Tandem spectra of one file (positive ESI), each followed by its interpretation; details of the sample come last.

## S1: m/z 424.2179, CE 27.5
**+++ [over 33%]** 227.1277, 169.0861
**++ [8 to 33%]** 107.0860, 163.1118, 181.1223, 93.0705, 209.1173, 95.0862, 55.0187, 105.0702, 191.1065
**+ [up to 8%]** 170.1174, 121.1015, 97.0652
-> Ion formula C18H34NO10+; adduct and structure open.
Fragment ions: 227.1277 C12H19O4+; 209.1173 C12H17O3+; 191.1065 C12H15O2+; 181.1223 C11H17O2+; 170.1174 C9H16NO2+; 169.0861 C9H13O3+; 163.1118 C11H15O+; 121.1015 C9H13+; 107.0860 C8H11+; 105.0702 C8H9+; 97.0652 C6H9O+; 95.0862 C7H11+; 93.0705 C7H9+; 55.0187 C3H3O+

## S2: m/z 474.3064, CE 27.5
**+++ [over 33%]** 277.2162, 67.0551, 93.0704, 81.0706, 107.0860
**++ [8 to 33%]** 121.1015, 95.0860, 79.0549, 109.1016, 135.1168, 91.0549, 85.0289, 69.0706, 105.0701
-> Ion C24H44NO8+, likely [M+NH4]+ of C24H40O8; structure open.
Fragment ions: 277.2162 C18H29O2+; 135.1168 C10H15+; 121.1015 C9H13+; 109.1016 C8H13+; 107.0860 C8H11+; 105.0701 C8H9+; 95.0860 C7H11+; 93.0704 C7H9+; 91.0549 C7H7+; 85.0289 C4H5O2+; 81.0706 C6H9+; 79.0549 C6H7+; 69.0706 C5H9+; 67.0551 C5H7+

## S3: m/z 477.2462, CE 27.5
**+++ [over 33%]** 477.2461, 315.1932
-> Ion C24H38NaO8+, likely [M+Na]+ of C24H38O8; structure open.
Fragment ions: 477.2461 precursor; 315.1932 C18H28NaO3+

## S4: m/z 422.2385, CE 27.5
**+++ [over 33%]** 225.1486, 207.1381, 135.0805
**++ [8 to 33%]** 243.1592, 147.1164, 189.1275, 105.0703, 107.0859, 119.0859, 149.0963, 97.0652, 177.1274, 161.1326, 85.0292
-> Ion C19H36NO9+, likely [M+NH4]+ of C19H32O9; structure open.
Fragment ions: 243.1592 C13H23O4+; 225.1486 C13H21O3+; 207.1381 C13H19O2+; 189.1275 C13H17O+; 177.1274 C12H17O+; 161.1326 C12H17+; 149.0963 C10H13O+; 147.1164 C11H15+; 135.0805 C9H11O+; 119.0859 C9H11+; 107.0859 C8H11+; 105.0703 C8H9+; 97.0652 C6H9O+; 85.0292 C4H5O2+

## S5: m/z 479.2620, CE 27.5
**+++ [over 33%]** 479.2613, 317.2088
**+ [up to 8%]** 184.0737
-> Ion C24H40NaO8+, likely [M+Na]+ of C24H40O8; structure open.
Fragment ions: 479.2613 precursor; 317.2088 C18H30NaO3+

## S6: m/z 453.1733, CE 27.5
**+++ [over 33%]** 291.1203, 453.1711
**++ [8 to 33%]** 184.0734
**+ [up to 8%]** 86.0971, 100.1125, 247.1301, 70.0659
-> Ion C20H30NaO10+, likely [M+Na]+ of C20H30O10; structure open.
Fragment ions: 453.1711 precursor; 291.1203 C14H20NaO5+; 247.1301 C13H20NaO3+; 184.0734 C9H12O4+•

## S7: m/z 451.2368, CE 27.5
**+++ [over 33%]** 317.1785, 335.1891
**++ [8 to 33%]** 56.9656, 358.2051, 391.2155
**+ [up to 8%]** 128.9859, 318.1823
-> Unknown.

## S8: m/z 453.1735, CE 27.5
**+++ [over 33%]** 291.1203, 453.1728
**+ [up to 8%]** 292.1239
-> Ion C20H30NaO10+, likely [M+Na]+ of C20H30O10; structure open.
Fragment ions: 453.1728 precursor; 291.1203 C14H20NaO5+

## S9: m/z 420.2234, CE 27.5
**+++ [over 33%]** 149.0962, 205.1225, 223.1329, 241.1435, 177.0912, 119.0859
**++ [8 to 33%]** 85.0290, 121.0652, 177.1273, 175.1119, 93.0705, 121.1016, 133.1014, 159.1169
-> Ion formula C19H34NO9+; adduct and structure open.
Fragment ions: 241.1435 C13H21O4+; 223.1329 C13H19O3+; 205.1225 C13H17O2+; 177.1273 C12H17O+; 177.0912 C11H13O2+; 175.1119 C12H15O+; 159.1169 C12H15+; 149.0962 C10H13O+; 133.1014 C10H13+; 121.1016 C9H13+; 121.0652 C8H9O+; 119.0859 C9H11+; 93.0705 C7H9+; 85.0290 C4H5O2+

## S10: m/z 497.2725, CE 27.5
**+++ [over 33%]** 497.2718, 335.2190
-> Ion C24H42NaO9+, likely [M+Na]+ of C24H42O9; structure open. Likely class: Fatty Acyls.
Fragment ions: 497.2718 precursor; 335.2190 C18H32NaO4+

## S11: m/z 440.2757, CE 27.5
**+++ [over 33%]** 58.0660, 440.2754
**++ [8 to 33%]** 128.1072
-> Unassigned.

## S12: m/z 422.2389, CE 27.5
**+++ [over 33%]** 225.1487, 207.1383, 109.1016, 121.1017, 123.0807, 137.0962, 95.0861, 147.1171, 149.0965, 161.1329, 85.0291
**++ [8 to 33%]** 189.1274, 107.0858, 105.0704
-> Ion formula C19H36NO9+; adduct and structure open.
Fragment ions: 225.1487 C13H21O3+; 207.1383 C13H19O2+; 189.1274 C13H17O+; 161.1329 C12H17+; 149.0965 C10H13O+; 147.1171 C11H15+; 137.0962 C9H13O+; 123.0807 C8H11O+; 121.1017 C9H13+; 109.1016 C8H13+; 107.0858 C8H11+; 105.0704 C8H9+; 95.0861 C7H11+; 85.0291 C4H5O2+

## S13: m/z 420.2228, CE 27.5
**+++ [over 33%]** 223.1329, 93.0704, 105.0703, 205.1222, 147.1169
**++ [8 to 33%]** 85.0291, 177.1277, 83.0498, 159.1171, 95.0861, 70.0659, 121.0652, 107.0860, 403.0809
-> Ion formula C19H34NO9+; adduct and structure open.
Fragment ions: 223.1329 C13H19O3+; 205.1222 C13H17O2+; 177.1277 C12H17O+; 159.1171 C12H15+; 147.1169 C11H15+; 121.0652 C8H9O+; 107.0860 C8H11+; 105.0703 C8H9+; 95.0861 C7H11+; 93.0704 C7H9+; 85.0291 C4H5O2+; 83.0498 C5H7O+

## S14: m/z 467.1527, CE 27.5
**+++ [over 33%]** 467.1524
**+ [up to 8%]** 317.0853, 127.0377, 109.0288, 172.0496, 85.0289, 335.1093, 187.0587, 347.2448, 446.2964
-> Ion C20H28NaO11+, likely [M+Na]+ of C20H28O11; structure open. Likely class: Organooxygen compounds.
Fragment ions: 467.1524 precursor; 317.0853 C11H18NaO9+; 187.0587 C6H12NaO5+; 172.0496 C9H9NaO2+•; 127.0377 C4H8NaO3+; 109.0288 C6H5O2+; 85.0289 C4H5O2+
Structure candidates for C20H28O11 [M+Na]+, most likely first: C=Cc1ccc(OC2OC(COC3OCC(O)C(O)C3O)C(O)C(O)C2O)c(OC)c1 (in silico), p=16%; Makomotine A, C=Cc1ccc(OC2OC(COC3OCC(O)(CO)C3O)C(O)C(O)C2O)c(OC)c1, p=8%; C=CCc1ccc(O)c(OC2OC(COC3OCC(O)C(O)C3O)C(O)C(O)C2O)c1, p=3%; something else, p=73%

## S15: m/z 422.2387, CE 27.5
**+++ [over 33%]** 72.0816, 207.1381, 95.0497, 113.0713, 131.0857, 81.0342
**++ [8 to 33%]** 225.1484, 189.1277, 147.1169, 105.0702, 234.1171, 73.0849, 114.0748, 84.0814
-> Ion formula C19H36NO9+; adduct and structure open.
Fragment ions: 225.1484 C13H21O3+; 207.1381 C13H19O2+; 189.1277 C13H17O+; 147.1169 C11H15+; 131.0857 C10H11+; 105.0702 C8H9+; 95.0497 C6H7O+; 81.0342 C5H5O+

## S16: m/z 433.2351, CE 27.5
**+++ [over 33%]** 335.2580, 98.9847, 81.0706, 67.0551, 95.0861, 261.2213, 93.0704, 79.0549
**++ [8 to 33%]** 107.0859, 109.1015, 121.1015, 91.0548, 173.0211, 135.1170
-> Ion C21H38O7P+, likely [M+H]+ of C21H37O7P; structure open. Likely class: Glycerophospholipids.
Fragment ions: 335.2580 C21H35O3+ loss of H3PO4; 261.2213 C18H29O+; 173.0211 C3H10O6P+; 135.1170 C10H15+; 121.1015 C9H13+; 109.1015 C8H13+; 107.0859 C8H11+; 98.9847 H4O4P+; 95.0861 C7H11+; 93.0704 C7H9+; 91.0548 C7H7+; 81.0706 C6H9+; 79.0549 C6H7+; 67.0551 C5H7+

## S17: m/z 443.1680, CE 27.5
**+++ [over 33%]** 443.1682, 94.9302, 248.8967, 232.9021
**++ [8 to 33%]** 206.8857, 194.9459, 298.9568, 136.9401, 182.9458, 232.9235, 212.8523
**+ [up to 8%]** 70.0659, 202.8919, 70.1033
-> Not annotated.

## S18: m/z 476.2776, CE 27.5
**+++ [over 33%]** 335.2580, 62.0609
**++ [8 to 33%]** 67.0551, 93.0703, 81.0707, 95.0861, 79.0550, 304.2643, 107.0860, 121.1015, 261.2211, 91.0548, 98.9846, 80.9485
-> lysophosphatidylethanolamine; LPE 18:3; C23H42NO7P; [M+H]+.
Fragment ions: 335.2580 C21H35O3+; 304.2643 C20H34NO+; 261.2211 C18H29O+; 121.1015 C9H13+; 107.0860 C8H11+; 98.9846 H4O4P+; 95.0861 C7H11+; 93.0703 C7H9+; 91.0548 C7H7+; 81.0707 C6H9+; 79.0550 C6H7+; 67.0551 C5H7+; 62.0609 C2H8NO+

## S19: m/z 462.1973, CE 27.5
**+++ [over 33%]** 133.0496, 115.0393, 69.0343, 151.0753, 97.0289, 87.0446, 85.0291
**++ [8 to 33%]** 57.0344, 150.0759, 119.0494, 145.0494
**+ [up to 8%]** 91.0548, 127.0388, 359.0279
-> Ion C20H32NO11+, likely [M+NH4]+ of C20H28O11; structure open.
Fragment ions: 151.0753 C9H11O2+; 150.0759 C5H12NO4+; 145.0494 C6H9O4+; 133.0496 C5H9O4+; 127.0388 C6H7O3+; 119.0494 C8H7O+; 115.0393 C5H7O3+; 97.0289 C5H5O2+; 91.0548 C7H7+; 87.0446 C4H7O2+; 85.0291 C4H5O2+; 69.0343 C4H5O+; 57.0344 C3H5O+

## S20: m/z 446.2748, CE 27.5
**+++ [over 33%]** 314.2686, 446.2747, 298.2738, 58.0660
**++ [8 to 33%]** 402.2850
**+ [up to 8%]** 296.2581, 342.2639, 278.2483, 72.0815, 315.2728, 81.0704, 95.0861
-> Unassigned.

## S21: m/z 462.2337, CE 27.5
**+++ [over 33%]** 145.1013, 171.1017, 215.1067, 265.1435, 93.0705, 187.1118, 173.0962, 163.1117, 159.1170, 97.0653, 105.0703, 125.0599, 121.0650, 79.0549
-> Ion C21H36NO10+, likely [M+NH4]+ of C21H32O10; structure open.
Fragment ions: 265.1435 C15H21O4+; 215.1067 C14H15O2+; 187.1118 C13H15O+; 173.0962 C12H13O+; 171.1017 C9H15O3+; 163.1117 C11H15O+; 159.1170 C12H15+; 145.1013 C11H13+; 125.0599 C7H9O2+; 121.0650 C8H9O+; 105.0703 C8H9+; 97.0653 C6H9O+; 93.0705 C7H9+; 79.0549 C6H7+

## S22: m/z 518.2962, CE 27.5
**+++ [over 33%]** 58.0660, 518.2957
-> Not annotated.

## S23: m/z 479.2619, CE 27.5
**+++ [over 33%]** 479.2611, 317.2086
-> Ion C24H40NaO8+, likely [M+Na]+ of C24H40O8; structure open.
Fragment ions: 479.2611 precursor; 317.2086 C18H30NaO3+

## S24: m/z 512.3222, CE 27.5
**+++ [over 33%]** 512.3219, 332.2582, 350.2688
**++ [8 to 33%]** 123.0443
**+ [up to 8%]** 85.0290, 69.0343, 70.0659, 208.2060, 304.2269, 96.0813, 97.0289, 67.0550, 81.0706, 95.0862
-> Ion C27H46NO8+, likely [M+H]+ of C27H45NO8; structure open.
Fragment ions: 512.3219 precursor; 350.2688 C21H36NO3+; 332.2582 C21H34NO2+; 304.2269 C19H30NO2+; 208.2060 C14H26N+; 123.0443 C7H7O2+; 97.0289 C5H5O2+; 96.0813 C6H10N+; 95.0862 C7H11+; 85.0290 C4H5O2+; 81.0706 C6H9+; 70.0659 C4H8N+; 69.0343 C4H5O+; 67.0550 C5H7+

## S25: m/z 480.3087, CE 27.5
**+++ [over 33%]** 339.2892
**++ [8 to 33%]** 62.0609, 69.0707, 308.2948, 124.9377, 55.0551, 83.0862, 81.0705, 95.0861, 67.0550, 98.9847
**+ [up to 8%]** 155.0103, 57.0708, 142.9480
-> [M+H]+ of LPE 18:1, C23H46NO7P (rule-based lipid annotation). The chain is known only by its carbons and double bonds.
Fragment ions: 339.2892 C21H39O3+; 308.2948 C20H38NO+; 155.0103 C3H8O5P+; 98.9847 H4O4P+; 95.0861 C7H11+; 83.0862 C6H11+; 81.0705 C6H9+; 69.0707 C5H9+; 67.0550 C5H7+; 62.0609 C2H8NO+; 57.0708 C4H9+; 55.0551 C4H7+

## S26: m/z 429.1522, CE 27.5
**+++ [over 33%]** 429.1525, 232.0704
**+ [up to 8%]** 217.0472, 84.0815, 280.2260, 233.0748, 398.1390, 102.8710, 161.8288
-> No annotation.

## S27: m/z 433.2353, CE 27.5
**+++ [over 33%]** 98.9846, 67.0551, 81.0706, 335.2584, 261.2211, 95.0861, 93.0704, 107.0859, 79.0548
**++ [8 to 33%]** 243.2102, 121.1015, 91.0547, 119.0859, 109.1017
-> Ion C21H38O7P+, likely [M+H]+ of C21H37O7P; structure open.
Fragment ions: 335.2584 C21H35O3+ loss of H3PO4; 261.2211 C18H29O+; 243.2102 C18H27+; 121.1015 C9H13+; 119.0859 C9H11+; 109.1017 C8H13+; 107.0859 C8H11+; 98.9846 H4O4P+; 95.0861 C7H11+; 93.0704 C7H9+; 91.0547 C7H7+; 81.0706 C6H9+; 79.0548 C6H7+; 67.0551 C5H7+

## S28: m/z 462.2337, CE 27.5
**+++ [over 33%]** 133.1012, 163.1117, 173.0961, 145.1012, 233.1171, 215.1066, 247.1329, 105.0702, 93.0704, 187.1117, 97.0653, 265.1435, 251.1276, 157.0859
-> Ion C21H36NO10+, likely [M+NH4]+ of C21H32O10; structure open.
Fragment ions: 265.1435 C15H21O4+; 251.1276 C14H19O4+; 247.1329 C15H19O3+; 233.1171 C14H17O3+; 215.1066 C14H15O2+; 187.1117 C13H15O+; 173.0961 C12H13O+; 163.1117 C11H15O+; 157.0859 C8H13O3+; 145.1012 C11H13+; 133.1012 C10H13+; 105.0702 C8H9+; 97.0653 C6H9O+; 93.0704 C7H9+

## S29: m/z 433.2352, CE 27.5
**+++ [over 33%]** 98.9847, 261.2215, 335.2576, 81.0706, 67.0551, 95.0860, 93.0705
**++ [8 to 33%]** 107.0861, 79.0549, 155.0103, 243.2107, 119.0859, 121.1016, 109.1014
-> Ion C21H38O7P+, likely [M+H]+ of C21H37O7P; structure open. Likely class: Glycerophospholipids.
Fragment ions: 335.2576 C21H35O3+ loss of H3PO4; 261.2215 C18H29O+; 243.2107 C18H27+; 155.0103 C3H8O5P+; 121.1016 C9H13+; 119.0859 C9H11+; 109.1014 C8H13+; 107.0861 C8H11+; 98.9847 H4O4P+; 95.0860 C7H11+; 93.0705 C7H9+; 81.0706 C6H9+; 79.0549 C6H7+; 67.0551 C5H7+

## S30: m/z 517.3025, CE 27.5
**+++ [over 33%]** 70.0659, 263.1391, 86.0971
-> Unknown.

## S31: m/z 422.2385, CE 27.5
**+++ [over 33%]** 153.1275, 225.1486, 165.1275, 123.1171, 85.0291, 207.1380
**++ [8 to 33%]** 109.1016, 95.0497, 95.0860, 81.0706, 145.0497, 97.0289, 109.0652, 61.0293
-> Ion C19H36NO9+, likely [M+NH4]+ of C19H32O9; structure open.
Fragment ions: 225.1486 C13H21O3+; 207.1380 C13H19O2+; 165.1275 C11H17O+; 153.1275 C10H17O+; 145.0497 C6H9O4+; 123.1171 C9H15+; 109.1016 C8H13+; 109.0652 C7H9O+; 97.0289 C5H5O2+; 95.0860 C7H11+; 95.0497 C6H7O+; 85.0291 C4H5O2+; 81.0706 C6H9+; 61.0293 C2H5O2+

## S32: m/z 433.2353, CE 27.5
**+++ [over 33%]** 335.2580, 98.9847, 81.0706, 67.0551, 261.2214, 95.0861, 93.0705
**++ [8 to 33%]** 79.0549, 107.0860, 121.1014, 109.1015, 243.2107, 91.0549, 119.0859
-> Ion C21H38O7P+, likely [M+H]+ of C21H37O7P; structure open.
Fragment ions: 335.2580 C21H35O3+ loss of H3PO4; 261.2214 C18H29O+; 243.2107 C18H27+; 121.1014 C9H13+; 119.0859 C9H11+; 109.1015 C8H13+; 107.0860 C8H11+; 98.9847 H4O4P+; 95.0861 C7H11+; 93.0705 C7H9+; 91.0549 C7H7+; 81.0706 C6H9+; 79.0549 C6H7+; 67.0551 C5H7+

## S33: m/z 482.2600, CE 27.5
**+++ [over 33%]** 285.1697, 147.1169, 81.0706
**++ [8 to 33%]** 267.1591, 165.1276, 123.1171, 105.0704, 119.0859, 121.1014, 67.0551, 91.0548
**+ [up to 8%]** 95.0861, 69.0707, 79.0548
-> Ion C21H40NO11+, likely [M+NH4]+ of C21H36O11; structure open.
Fragment ions: 285.1697 C15H25O5+; 165.1276 C11H17O+; 147.1169 C11H15+; 123.1171 C9H15+; 121.1014 C9H13+; 119.0859 C9H11+; 105.0704 C8H9+; 95.0861 C7H11+; 91.0548 C7H7+; 81.0706 C6H9+; 79.0548 C6H7+; 69.0707 C5H9+; 67.0551 C5H7+

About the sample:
Organism listed for the study: Pinellia ternata
Mass spectrometer: Q Exactive
Data set: Reference metabolome of Pinellia ternata, several tissues, redundant spectra removed
